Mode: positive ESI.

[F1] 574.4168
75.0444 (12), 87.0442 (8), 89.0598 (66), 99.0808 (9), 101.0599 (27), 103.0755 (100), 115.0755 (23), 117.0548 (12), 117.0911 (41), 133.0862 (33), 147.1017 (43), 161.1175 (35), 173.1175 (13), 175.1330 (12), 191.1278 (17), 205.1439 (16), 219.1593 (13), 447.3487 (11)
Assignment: C27H60NO11+; most likely C27H56O11 as [M+NH4]+. No structure assigned. Likely class: Organooxygen compounds. Retention time: 7.2 min.
Assigned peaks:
  m/z 75.0444 C3H7O2+
  m/z 87.0442 C4H7O2+
  m/z 89.0598 C4H9O2+
  m/z 99.0808 C6H11O+
  m/z 101.0599 C5H9O2+
  m/z 103.0755 C5H11O2+
  m/z 115.0755 C6H11O2+
  m/z 117.0548 C5H9O3+
  m/z 117.0911 C6H13O2+
  m/z 133.0862 C6H13O3+
  m/z 147.1017 C7H15O3+
  m/z 161.1175 C8H17O3+
  m/z 173.1175 C9H17O3+
  m/z 175.1330 C9H19O3+
  m/z 191.1278 C9H19O4+
  m/z 205.1439 C10H21O4+
  m/z 219.1593 C11H23O4+

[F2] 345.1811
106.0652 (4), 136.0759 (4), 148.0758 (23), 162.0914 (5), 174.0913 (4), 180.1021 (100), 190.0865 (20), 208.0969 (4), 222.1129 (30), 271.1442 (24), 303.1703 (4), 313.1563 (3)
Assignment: Ion C19H25N2O4+; neutral C19H24N2O4, RDBE 9; structure open. Retention time: 7.2 min.
Assigned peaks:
  m/z 106.0652 C7H8N+
  m/z 148.0758 C9H10NO+
  m/z 162.0914 C10H12NO+
  m/z 180.1021 C10H14NO2+
  m/z 190.0865 C11H12NO2+
  m/z 222.1129 C12H16NO3+
  m/z 271.1442 C16H19N2O2+ (loss of C3H6O2)

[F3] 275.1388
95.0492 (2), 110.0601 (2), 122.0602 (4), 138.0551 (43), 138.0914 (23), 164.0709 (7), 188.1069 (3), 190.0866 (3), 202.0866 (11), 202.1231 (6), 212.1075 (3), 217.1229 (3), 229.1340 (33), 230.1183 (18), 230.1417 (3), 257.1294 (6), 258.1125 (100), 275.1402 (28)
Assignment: Ion formula C15H19N2O3+; adduct and structure open. Retention time: 7.3 min.
Assigned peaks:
  m/z 138.0551 C7H8NO2+
  m/z 138.0914 C8H12NO+
  m/z 164.0709 C9H10NO2+
  m/z 202.0866 C12H12NO2+ (loss of C3H7NO)
  m/z 202.1231 C13H16NO+ (loss of C2H3NO2)
  m/z 229.1340 C14H17N2O+ (loss of CH2O2)
  m/z 230.1183 C14H16NO2+ (loss of CH3NO)
  m/z 257.1294 C15H17N2O2+ (loss of H2O)
  m/z 258.1125 C15H16NO3+ (loss of NH3)
  m/z 275.1402 precursor

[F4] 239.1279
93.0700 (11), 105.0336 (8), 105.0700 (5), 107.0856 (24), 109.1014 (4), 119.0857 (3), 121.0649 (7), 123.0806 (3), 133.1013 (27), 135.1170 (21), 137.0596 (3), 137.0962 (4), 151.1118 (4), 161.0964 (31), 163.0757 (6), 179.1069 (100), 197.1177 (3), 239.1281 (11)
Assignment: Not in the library, but it fragments like Loliolide (CC1(C)CC(O)CC2(C)OC(=O)C=C12) offset by +42.0106 = +C2H2O. (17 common, 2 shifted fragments) Ion C13H19O4+, neutral C13H18O4. Reads as an acetyl group added. Retention time: 7.3 min.
Assigned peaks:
  m/z 93.0700 C7H9+
  m/z 105.0700 C8H9+
  m/z 107.0856 C8H11+
  m/z 109.1014 C8H13+
  m/z 119.0857 C9H11+
  m/z 121.0649 C8H9O+
  m/z 123.0806 C8H11O+
  m/z 133.1013 C10H13+
  m/z 135.1170 C10H15+
  m/z 137.0596 C8H9O2+
  m/z 137.0962 C9H13O+
  m/z 151.1118 C10H15O+ (loss of C3H4O3)
  m/z 161.0964 C11H13O+ (loss of C2H6O3)
  m/z 163.0757 C10H11O2+ (loss of C3H8O2)
  m/z 179.1069 C11H15O2+ (loss of C2H4O2)
  m/z 197.1177 C11H17O3+ (loss of C2H2O)
  m/z 239.1281 precursor

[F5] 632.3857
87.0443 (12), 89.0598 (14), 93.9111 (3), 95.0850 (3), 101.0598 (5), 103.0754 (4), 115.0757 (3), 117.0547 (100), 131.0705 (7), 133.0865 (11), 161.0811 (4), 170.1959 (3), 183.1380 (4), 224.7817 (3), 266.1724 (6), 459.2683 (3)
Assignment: C28H58NO14+; most likely C28H54O14 as [M+NH4]+. No structure assigned. Retention time: 7.4 min.
Assigned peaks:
  m/z 87.0443 C4H7O2+
  m/z 89.0598 C4H9O2+
  m/z 101.0598 C5H9O2+
  m/z 103.0754 C5H11O2+
  m/z 117.0547 C5H9O3+
  m/z 131.0705 C6H11O3+
  m/z 133.0865 C6H13O3+
  m/z 183.1380 C11H19O2+
Structure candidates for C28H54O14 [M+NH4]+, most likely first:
  COC(=O)COCCOCCOCCOCCOCCOCCOCCOCCOCCOCCOC1CCCCO1 0.26
  COC(=O)COCCOCCOCCOCCOCCOCCOCCOCCOCCOCCC(=O)OC(C)(C)C 0.08
  O=C(O)CCOCCOCCOCCOCCOCCOCCOCCOCCOCCOCCOC1CCCCO1 0.06
  CC(C)(C)OC(=O)CCOCCOCCOCCOCCOCCOCCOCCOCCOCCOCCC(=O)O 0.04
  none of these 0.56

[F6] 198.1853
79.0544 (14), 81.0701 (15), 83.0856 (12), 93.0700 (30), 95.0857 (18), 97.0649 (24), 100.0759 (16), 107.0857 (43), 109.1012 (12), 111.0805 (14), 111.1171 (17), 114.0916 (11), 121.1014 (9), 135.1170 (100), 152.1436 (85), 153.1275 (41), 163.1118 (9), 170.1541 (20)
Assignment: C12H24NO+; most likely C12H23NO as [M+H]+. No structure assigned. Retention time: 7.4 min.
Assigned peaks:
  m/z 79.0544 C6H7+
  m/z 81.0701 C6H9+
  m/z 83.0856 C6H11+
  m/z 93.0700 C7H9+
  m/z 95.0857 C7H11+
  m/z 97.0649 C6H9O+
  m/z 100.0759 C5H10NO+ (loss of C7H14)
  m/z 107.0857 C8H11+ (loss of C4H13NO)
  m/z 109.1012 C8H13+ (loss of C4H11NO)
  m/z 111.0805 C7H11O+ (loss of C5H13N)
  m/z 111.1171 C8H15+ (loss of C4H9NO)
  m/z 114.0916 C6H12NO+ (loss of C6H12)
  m/z 121.1014 C9H13+ (loss of C3H11NO)
  m/z 135.1170 C10H15+ (loss of C2H9NO)
  m/z 152.1436 C10H18N+ (loss of C2H6O)
  m/z 153.1275 C10H17O+ (loss of C2H7N)
  m/z 170.1541 C10H20NO+ (loss of C2H4)

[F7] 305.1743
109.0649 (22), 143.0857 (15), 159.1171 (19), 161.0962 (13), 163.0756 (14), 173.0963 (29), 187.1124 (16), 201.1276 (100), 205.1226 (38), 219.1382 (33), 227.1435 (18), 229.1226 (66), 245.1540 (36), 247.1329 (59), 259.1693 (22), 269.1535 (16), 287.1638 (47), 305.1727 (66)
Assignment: Level 3: related to the [M+H-2H2O]+ ion of Dihydroartemisinin, CC1CCC2C(C)C(O)OC3OC4(C)CCC1C32OO4, with +C3H4O (+56.0262 Da). 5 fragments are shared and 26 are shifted. Ion formula C18H25O4+. The formula is firmer than the structure. Retention time: 7.4 min.
Assigned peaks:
  m/z 109.0649 C7H9O+
  m/z 143.0857 C11H11+
  m/z 161.0962 C11H13O+
  m/z 173.0963 C12H13O+
  m/z 187.1124 C13H15O+
  m/z 201.1276 C14H17O+
  m/z 205.1226 C13H17O2+
  m/z 219.1382 C14H19O2+ (loss of C4H6O2)
  m/z 227.1435 C16H19O+ (loss of C2H6O3)
  m/z 229.1226 C15H17O2+ (loss of C3H8O2)
  m/z 245.1540 C16H21O2+ (loss of C2H4O2)
  m/z 247.1329 C15H19O3+ (loss of C3H6O)
  m/z 259.1693 C17H23O2+ (loss of CH2O2)
  m/z 269.1535 C18H21O2+ (loss of 2 H2O)
  m/z 287.1638 C18H23O3+ (loss of H2O)
  m/z 305.1727 precursor

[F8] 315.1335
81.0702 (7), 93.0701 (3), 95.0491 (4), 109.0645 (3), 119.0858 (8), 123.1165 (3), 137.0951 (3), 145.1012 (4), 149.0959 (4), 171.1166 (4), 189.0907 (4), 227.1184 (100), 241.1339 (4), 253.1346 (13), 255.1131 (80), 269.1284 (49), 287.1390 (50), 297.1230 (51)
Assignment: Tentative composition C17H19N2O4+. Retention time: 7.4 min.
Assigned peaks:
  m/z 81.0702 C6H9+
  m/z 95.0491 C6H7O+
  m/z 119.0858 C9H11+
  m/z 189.0907 C12H13O2+
  m/z 227.1184 C14H15N2O+ (loss of C3H4O3)
  m/z 241.1339 C15H17N2O+ (loss of C2H2O3)
  m/z 253.1346 C16H17N2O+ (loss of CH2O3)
  m/z 255.1131 C15H15N2O2+ (loss of C2H4O2)
  m/z 269.1284 C16H17N2O2+ (loss of CH2O2)
  m/z 287.1390 C16H19N2O3+ (loss of CO)
  m/z 297.1230 C17H17N2O3+ (loss of H2O)

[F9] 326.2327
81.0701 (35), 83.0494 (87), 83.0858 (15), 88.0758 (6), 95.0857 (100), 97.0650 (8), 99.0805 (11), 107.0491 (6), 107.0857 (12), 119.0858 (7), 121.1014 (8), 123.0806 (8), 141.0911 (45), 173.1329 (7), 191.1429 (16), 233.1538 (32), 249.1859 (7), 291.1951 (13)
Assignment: Ion formula C18H32NO4+; adduct and structure open. Retention time: 7.5 min.
Assigned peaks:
  m/z 81.0701 C6H9+
  m/z 83.0494 C5H7O+
  m/z 83.0858 C6H11+
  m/z 95.0857 C7H11+
  m/z 97.0650 C6H9O+
  m/z 99.0805 C6H11O+
  m/z 107.0491 C7H7O+
  m/z 107.0857 C8H11+
  m/z 119.0858 C9H11+
  m/z 121.1014 C9H13+
  m/z 123.0806 C8H11O+
  m/z 141.0911 C8H13O2+
  m/z 173.1329 C13H17+
  m/z 191.1429 C13H19O+
  m/z 233.1538 C15H21O2+ (loss of C3H11NO2)
  m/z 249.1859 C16H25O2+ (loss of C2H7NO2)
  m/z 291.1951 C18H27O3+ (loss of H2O + NH3)

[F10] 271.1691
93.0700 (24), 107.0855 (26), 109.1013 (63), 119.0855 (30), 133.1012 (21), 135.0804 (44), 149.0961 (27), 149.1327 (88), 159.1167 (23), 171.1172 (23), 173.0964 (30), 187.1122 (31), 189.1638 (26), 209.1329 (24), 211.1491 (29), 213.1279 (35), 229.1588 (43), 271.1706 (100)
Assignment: Tentative composition C18H23O2+. Retention time: 7.6 min.
Assigned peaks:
  m/z 93.0700 C7H9+
  m/z 107.0855 C8H11+
  m/z 109.1013 C8H13+
  m/z 119.0855 C9H11+
  m/z 133.1012 C10H13+
  m/z 135.0804 C9H11O+
  m/z 149.0961 C10H13O+
  m/z 149.1327 C11H17+
  m/z 159.1167 C12H15+
  m/z 171.1172 C13H15+
  m/z 173.0964 C12H13O+ (loss of C6H10O)
  m/z 187.1122 C13H15O+ (loss of C5H8O)
  m/z 189.1638 C14H21+ (loss of C4H2O2)
  m/z 209.1329 C16H17+ (loss of C2H6O2)
  m/z 211.1491 C16H19+ (loss of C2H4O2)
  m/z 213.1279 C15H17O+ (loss of C3H6O)
  m/z 229.1588 C16H21O+ (loss of C2H2O)
  m/z 271.1706 precursor

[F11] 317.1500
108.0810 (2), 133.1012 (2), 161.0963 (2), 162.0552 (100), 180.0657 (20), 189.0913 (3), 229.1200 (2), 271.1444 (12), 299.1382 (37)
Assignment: C17H21N2O4+; most likely C17H20N2O4 as [M+H]+. No structure assigned. Retention time: 7.6 min.
Assigned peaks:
  m/z 162.0552 C9H8NO2+
  m/z 180.0657 C9H10NO3+
  m/z 271.1444 C16H19N2O2+ (loss of CH2O2)
  m/z 299.1382 C17H19N2O3+ (loss of H2O)

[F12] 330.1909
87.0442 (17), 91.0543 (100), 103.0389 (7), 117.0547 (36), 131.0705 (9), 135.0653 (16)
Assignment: Ion formula C16H28NO6+; adduct and structure open. Retention time: 7.7 min.
Assigned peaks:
  m/z 87.0442 C4H7O2+
  m/z 91.0543 C7H7+
  m/z 103.0389 C4H7O3+
  m/z 117.0547 C5H9O3+
  m/z 131.0705 C6H11O3+
  m/z 135.0653 C5H11O4+

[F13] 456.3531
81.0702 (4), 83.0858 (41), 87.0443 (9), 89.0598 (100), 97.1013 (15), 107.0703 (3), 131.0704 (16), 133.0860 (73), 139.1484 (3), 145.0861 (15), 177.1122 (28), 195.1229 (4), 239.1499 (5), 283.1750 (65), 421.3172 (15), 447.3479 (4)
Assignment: C22H50NO8+; most likely C22H46O8 as [M+NH4]+. No structure assigned. Retention time: 7.7 min.
Assigned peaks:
  m/z 83.0858 C6H11+
  m/z 87.0443 C4H7O2+
  m/z 89.0598 C4H9O2+
  m/z 97.1013 C7H13+
  m/z 131.0704 C6H11O3+
  m/z 133.0860 C6H13O3+
  m/z 145.0861 C7H13O3+
  m/z 177.1122 C8H17O4+
  m/z 239.1499 C10H23O6+
  m/z 283.1750 C12H27O7+
  m/z 421.3172 C22H45O7+ (loss of H2O + NH3)

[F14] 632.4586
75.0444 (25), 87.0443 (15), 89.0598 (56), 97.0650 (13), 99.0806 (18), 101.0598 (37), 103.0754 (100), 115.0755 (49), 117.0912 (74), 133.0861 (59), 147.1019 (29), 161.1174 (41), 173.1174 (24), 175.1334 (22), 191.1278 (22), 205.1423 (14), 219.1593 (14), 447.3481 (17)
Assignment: C30H66NO12+; most likely C30H62O12 as [M+NH4]+. No structure assigned. Likely class: Organooxygen compounds. Retention time: 7.7 min.
Assigned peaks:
  m/z 75.0444 C3H7O2+
  m/z 87.0443 C4H7O2+
  m/z 89.0598 C4H9O2+
  m/z 97.0650 C6H9O+
  m/z 99.0806 C6H11O+
  m/z 101.0598 C5H9O2+
  m/z 103.0754 C5H11O2+
  m/z 115.0755 C6H11O2+
  m/z 117.0912 C6H13O2+
  m/z 133.0861 C6H13O3+
  m/z 147.1019 C7H15O3+
  m/z 161.1174 C8H17O3+
  m/z 173.1174 C9H17O3+
  m/z 175.1334 C9H19O3+
  m/z 191.1278 C9H19O4+
  m/z 219.1593 C11H23O4+

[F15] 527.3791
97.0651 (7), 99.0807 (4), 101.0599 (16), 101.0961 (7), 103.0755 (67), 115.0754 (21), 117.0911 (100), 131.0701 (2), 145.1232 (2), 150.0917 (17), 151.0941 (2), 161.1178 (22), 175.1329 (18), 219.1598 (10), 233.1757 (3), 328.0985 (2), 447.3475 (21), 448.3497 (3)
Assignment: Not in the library, but it fragments like PPG (8) (CC(O)COC(C)COC(C)COC(C)COC(C)COC(C)COC(C)COC(C)CO) offset by +44.0262 = +C2H4O. (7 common, 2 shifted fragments) That gives C26H54O10 ([M+H]+). Treat the relationship as a lead only. Retention time: 7.7 min.
Assigned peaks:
  m/z 99.0807 C6H11O+
  m/z 101.0599 C5H9O2+
  m/z 101.0961 C6H13O+
  m/z 103.0755 C5H11O2+
  m/z 115.0754 C6H11O2+
  m/z 117.0911 C6H13O2+
  m/z 145.1232 C8H17O2+
  m/z 161.1178 C8H17O3+
  m/z 175.1329 C9H19O3+
  m/z 219.1598 C11H23O4+
  m/z 233.1757 C12H25O4+

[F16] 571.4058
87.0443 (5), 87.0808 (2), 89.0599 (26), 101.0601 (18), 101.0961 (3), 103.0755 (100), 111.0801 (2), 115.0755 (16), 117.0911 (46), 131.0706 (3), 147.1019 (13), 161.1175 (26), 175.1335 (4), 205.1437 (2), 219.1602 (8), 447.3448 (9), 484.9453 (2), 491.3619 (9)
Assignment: C28H59O11+; most likely C28H58O11 as [M+H]+. No structure assigned. Likely class: Organooxygen compounds. Retention time: 7.8 min.
Assigned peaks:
  m/z 87.0443 C4H7O2+
  m/z 89.0599 C4H9O2+
  m/z 101.0601 C5H9O2+
  m/z 103.0755 C5H11O2+
  m/z 115.0755 C6H11O2+
  m/z 117.0911 C6H13O2+
  m/z 147.1019 C7H15O3+
  m/z 161.1175 C8H17O3+
  m/z 175.1335 C9H19O3+
  m/z 219.1602 C11H23O4+
Structure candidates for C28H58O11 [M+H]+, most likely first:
  COCC(O)COC(C)COC(C)COC(C)COC(C)COC(C)COC(C)COC(C)COC(C)CO 0.09
  CC(CO)OCC(C)OCC(C)OCC(C)OCC(C)OCC(C)OCC(C)OCC(C)OCCOCCO (in silico) 0.04
  none of these 0.87

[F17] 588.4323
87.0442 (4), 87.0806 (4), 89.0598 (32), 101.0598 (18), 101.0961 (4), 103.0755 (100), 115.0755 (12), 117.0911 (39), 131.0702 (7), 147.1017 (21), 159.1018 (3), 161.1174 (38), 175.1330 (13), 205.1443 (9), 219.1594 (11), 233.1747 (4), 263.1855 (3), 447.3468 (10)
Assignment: C28H62NO11+; most likely C28H58O11 as [M+NH4]+. No structure assigned. Likely class: Organooxygen compounds. Retention time: 7.8 min.
Assigned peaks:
  m/z 89.0598 C4H9O2+
  m/z 101.0598 C5H9O2+
  m/z 101.0961 C6H13O+
  m/z 103.0755 C5H11O2+
  m/z 115.0755 C6H11O2+
  m/z 117.0911 C6H13O2+
  m/z 131.0702 C6H11O3+
  m/z 147.1017 C7H15O3+
  m/z 161.1174 C8H17O3+
  m/z 175.1330 C9H19O3+
  m/z 205.1443 C10H21O4+
  m/z 219.1594 C11H23O4+
  m/z 233.1747 C12H25O4+

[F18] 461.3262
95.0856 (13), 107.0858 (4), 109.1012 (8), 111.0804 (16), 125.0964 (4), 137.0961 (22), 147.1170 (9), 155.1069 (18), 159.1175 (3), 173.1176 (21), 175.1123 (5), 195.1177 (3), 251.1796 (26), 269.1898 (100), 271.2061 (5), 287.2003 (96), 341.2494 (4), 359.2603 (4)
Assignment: Ion formula C28H45O5+; adduct and structure open. Retention time: 7.9 min.
Assigned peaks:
  m/z 95.0856 C7H11+
  m/z 107.0858 C8H11+
  m/z 109.1012 C8H13+
  m/z 111.0804 C7H11O+
  m/z 137.0961 C9H13O+
  m/z 147.1170 C11H15+
  m/z 155.1069 C9H15O2+
  m/z 173.1176 C9H17O3+
  m/z 175.1123 C12H15O+
  m/z 251.1796 C19H23+
  m/z 269.1898 C19H25O+
  m/z 271.2061 C19H27O+
  m/z 287.2003 C19H27O2+
  m/z 341.2494 C23H33O2+

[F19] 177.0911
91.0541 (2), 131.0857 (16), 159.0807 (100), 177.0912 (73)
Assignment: Ion formula C11H13O2+; adduct and structure open. Retention time: 7.9 min.
Assigned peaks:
  m/z 131.0857 C10H11+ (loss of CH2O2)
  m/z 159.0807 C11H11O+ (loss of H2O)
  m/z 177.0912 precursor

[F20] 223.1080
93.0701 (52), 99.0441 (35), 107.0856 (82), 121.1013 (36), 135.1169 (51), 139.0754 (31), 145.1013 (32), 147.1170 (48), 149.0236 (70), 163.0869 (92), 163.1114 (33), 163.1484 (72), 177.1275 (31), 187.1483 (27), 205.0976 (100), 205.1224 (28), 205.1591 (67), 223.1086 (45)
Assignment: C11H15N2O3+; most likely C11H14N2O3 as [M+H]+. No structure assigned. Retention time: 7.9 min.
Assigned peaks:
  m/z 93.0701 C7H9+
  m/z 99.0441 C5H7O2+
  m/z 107.0856 C8H11+
  m/z 121.1013 C9H13+
  m/z 135.1169 C10H15+ (loss of CN2O3)
  m/z 139.0754 C8H11O2+ (loss of C3H4N2O)
  m/z 149.0236 C8H5O3+ (loss of C3H10N2)
  m/z 163.0869 C9H11N2O+ (loss of C2H4O2)
  m/z 205.0976 C11H13N2O2+ (loss of H2O)
  m/z 223.1086 precursor

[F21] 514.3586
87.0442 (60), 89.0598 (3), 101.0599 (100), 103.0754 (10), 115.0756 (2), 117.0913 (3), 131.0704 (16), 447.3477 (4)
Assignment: C24H52NO10+; most likely C24H48O10 as [M+NH4]+. No structure assigned. Retention time: 8.0 min.
Assigned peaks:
  m/z 87.0442 C4H7O2+
  m/z 101.0599 C5H9O2+
  m/z 103.0754 C5H11O2+
  m/z 131.0704 C6H11O3+

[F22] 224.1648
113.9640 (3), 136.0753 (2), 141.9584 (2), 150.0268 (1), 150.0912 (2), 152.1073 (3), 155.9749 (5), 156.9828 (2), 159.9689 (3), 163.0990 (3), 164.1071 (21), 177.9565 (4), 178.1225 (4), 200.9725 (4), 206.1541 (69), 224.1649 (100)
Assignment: C13H22NO2+; most likely C13H21NO2 as [M+H]+. No structure assigned. Retention time: 8.0 min.
Assigned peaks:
  m/z 152.1073 C9H14NO+ (loss of C4H8O)
  m/z 164.1071 C10H14NO+ (loss of C3H8O)
  m/z 178.1225 C11H16NO+ (loss of C2H6O)
  m/z 206.1541 C13H20NO+ (loss of H2O)
  m/z 224.1649 precursor

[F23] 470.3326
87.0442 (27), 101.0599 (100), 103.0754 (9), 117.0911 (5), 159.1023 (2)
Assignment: C22H48NO9+; most likely C22H44O9 as [M+NH4]+. No structure assigned. Retention time: 8.0 min.
Assigned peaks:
  m/z 87.0442 C4H7O2+
  m/z 101.0599 C5H9O2+
  m/z 103.0754 C5H11O2+
  m/z 117.0911 C6H13O2+

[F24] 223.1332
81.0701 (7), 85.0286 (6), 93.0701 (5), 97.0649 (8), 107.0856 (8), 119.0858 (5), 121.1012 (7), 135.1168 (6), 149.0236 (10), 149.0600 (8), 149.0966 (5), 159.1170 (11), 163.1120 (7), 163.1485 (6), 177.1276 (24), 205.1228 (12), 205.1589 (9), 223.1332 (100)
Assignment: Ion formula C13H19O3+; adduct and structure open. Retention time: 8.1 min.
Assigned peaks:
  m/z 81.0701 C6H9+
  m/z 85.0286 C4H5O2+
  m/z 93.0701 C7H9+
  m/z 97.0649 C6H9O+
  m/z 107.0856 C8H11+
  m/z 119.0858 C9H11+
  m/z 121.1012 C9H13+
  m/z 135.1168 C10H15+ (loss of C3H4O3)
  m/z 149.0600 C9H9O2+ (loss of C4H10O)
  m/z 149.0966 C10H13O+ (loss of C3H6O2)
  m/z 159.1170 C12H15+ (loss of CH2O2 + H2O)
  m/z 163.1120 C11H15O+ (loss of C2H4O2)
  m/z 177.1276 C12H17O+ (loss of CH2O2)
  m/z 205.1228 C13H17O2+ (loss of H2O)
  m/z 223.1332 precursor

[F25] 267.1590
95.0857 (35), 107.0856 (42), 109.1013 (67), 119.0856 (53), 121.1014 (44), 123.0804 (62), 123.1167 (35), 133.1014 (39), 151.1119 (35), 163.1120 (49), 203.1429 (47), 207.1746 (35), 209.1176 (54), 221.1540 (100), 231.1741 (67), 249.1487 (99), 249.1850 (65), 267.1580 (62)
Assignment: Level 3: related to the [M+H-H2O]+ ion of artemisinin, CC1CCC2C(C)C(=O)OC3OC4(C)CCC1C32OO4, with +H2 (+2.0157 Da). (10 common, 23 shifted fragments) Ion formula C15H23O4+. The formula is firmer than the structure. Retention time: 8.1 min.
Assigned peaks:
  m/z 95.0857 C7H11+
  m/z 107.0856 C8H11+
  m/z 109.1013 C8H13+
  m/z 119.0856 C9H11+
  m/z 121.1014 C9H13+
  m/z 123.0804 C8H11O+
  m/z 123.1167 C9H15+
  m/z 133.1014 C10H13+
  m/z 151.1119 C10H15O+
  m/z 163.1120 C11H15O+
  m/z 203.1429 C14H19O+ (loss of CH2O2 + H2O)
  m/z 209.1176 C12H17O3+ (loss of C3H6O)
  m/z 221.1540 C14H21O2+ (loss of CH2O2)
  m/z 249.1487 C15H21O3+ (loss of H2O)
  m/z 267.1580 precursor

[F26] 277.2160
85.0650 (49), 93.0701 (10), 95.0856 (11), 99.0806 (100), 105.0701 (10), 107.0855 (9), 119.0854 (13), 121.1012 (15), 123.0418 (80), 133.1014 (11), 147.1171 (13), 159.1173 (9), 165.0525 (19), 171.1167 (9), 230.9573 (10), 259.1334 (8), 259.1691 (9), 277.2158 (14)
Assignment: Ion formula C18H29O2+; adduct and structure open. Retention time: 8.2 min.
Assigned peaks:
  m/z 85.0650 C5H9O+
  m/z 93.0701 C7H9+
  m/z 95.0856 C7H11+
  m/z 99.0806 C6H11O+
  m/z 105.0701 C8H9+
  m/z 107.0855 C8H11+
  m/z 119.0854 C9H11+
  m/z 121.1012 C9H13+
  m/z 133.1014 C10H13+
  m/z 147.1171 C11H15+
  m/z 159.1173 C12H15+
  m/z 277.2158 precursor

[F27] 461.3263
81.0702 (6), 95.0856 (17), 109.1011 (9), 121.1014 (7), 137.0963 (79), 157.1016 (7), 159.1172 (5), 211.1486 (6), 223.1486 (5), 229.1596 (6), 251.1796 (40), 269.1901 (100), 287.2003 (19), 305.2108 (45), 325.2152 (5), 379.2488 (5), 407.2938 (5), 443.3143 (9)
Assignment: Ion formula C28H45O5+; adduct and structure open. Retention time: 8.3 min.
Assigned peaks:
  m/z 81.0702 C6H9+
  m/z 95.0856 C7H11+
  m/z 109.1011 C8H13+
  m/z 121.1014 C9H13+
  m/z 137.0963 C9H13O+
  m/z 157.1016 C12H13+
  m/z 159.1172 C12H15+
  m/z 211.1486 C16H19+
  m/z 223.1486 C17H19+
  m/z 229.1596 C16H21O+
  m/z 251.1796 C19H23+
  m/z 269.1901 C19H25O+
  m/z 287.2003 C19H27O2+
  m/z 305.2108 C19H29O3+
  m/z 379.2488 C22H35O5+ (loss of C6H10)
  m/z 407.2938 C28H39O2+ (loss of 3 H2O)
  m/z 443.3143 C28H43O4+ (loss of H2O)

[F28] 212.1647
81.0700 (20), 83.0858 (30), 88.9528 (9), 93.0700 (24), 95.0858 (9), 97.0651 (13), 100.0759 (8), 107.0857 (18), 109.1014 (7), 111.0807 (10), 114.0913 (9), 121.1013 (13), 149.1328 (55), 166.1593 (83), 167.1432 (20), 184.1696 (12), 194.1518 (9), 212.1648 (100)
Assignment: Ion formula C12H22NO2+; adduct and structure open. Retention time: 8.3 min.
Assigned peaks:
  m/z 81.0700 C6H9+
  m/z 83.0858 C6H11+
  m/z 93.0700 C7H9+
  m/z 95.0858 C7H11+
  m/z 97.0651 C6H9O+
  m/z 100.0759 C5H10NO+
  m/z 107.0857 C8H11+
  m/z 109.1014 C8H13+
  m/z 111.0807 C7H11O+
  m/z 114.0913 C6H12NO+ (loss of C6H10O)
  m/z 121.1013 C9H13+ (loss of C3H9NO2)
  m/z 149.1328 C11H17+ (loss of CH5NO2)
  m/z 166.1593 C11H20N+ (loss of CH2O2)
  m/z 167.1432 C11H19O+ (loss of CH3NO)
  m/z 184.1696 C11H22NO+ (loss of CO)
  m/z 212.1648 precursor

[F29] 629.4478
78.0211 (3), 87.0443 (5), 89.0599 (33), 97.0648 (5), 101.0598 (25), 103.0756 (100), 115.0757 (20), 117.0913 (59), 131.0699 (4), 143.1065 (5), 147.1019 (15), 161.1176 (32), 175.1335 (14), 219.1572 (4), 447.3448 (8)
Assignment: C31H65O12+; most likely C31H64O12 as [M+H]+. No structure assigned. Likely class: Organooxygen compounds. Retention time: 8.4 min.
Assigned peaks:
  m/z 87.0443 C4H7O2+
  m/z 89.0599 C4H9O2+
  m/z 97.0648 C6H9O+
  m/z 101.0598 C5H9O2+
  m/z 103.0756 C5H11O2+
  m/z 115.0757 C6H11O2+
  m/z 117.0913 C6H13O2+
  m/z 143.1065 C8H15O2+
  m/z 147.1019 C7H15O3+
  m/z 161.1176 C8H17O3+
  m/z 175.1335 C9H19O3+
Structure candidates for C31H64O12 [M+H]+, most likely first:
  COCC(O)COC(C)COC(C)COC(C)COC(C)COC(C)COC(C)COC(C)COC(C)COC(C)CO 0.16
  COCCOCCOCCOC(C)COC(C)COC(C)COC(C)COC(C)COC(C)COC(C)COCCOC (in silico) 0.04
  none of these 0.80

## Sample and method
Species: Pseudo-nitzschia delicatissima
Acquired on: Q-Exactive
Sample metadata: material: culture dissolved organic matter; extract: filtered (DOM)
Project: Pseudonitzschia Metabolomes
Tags: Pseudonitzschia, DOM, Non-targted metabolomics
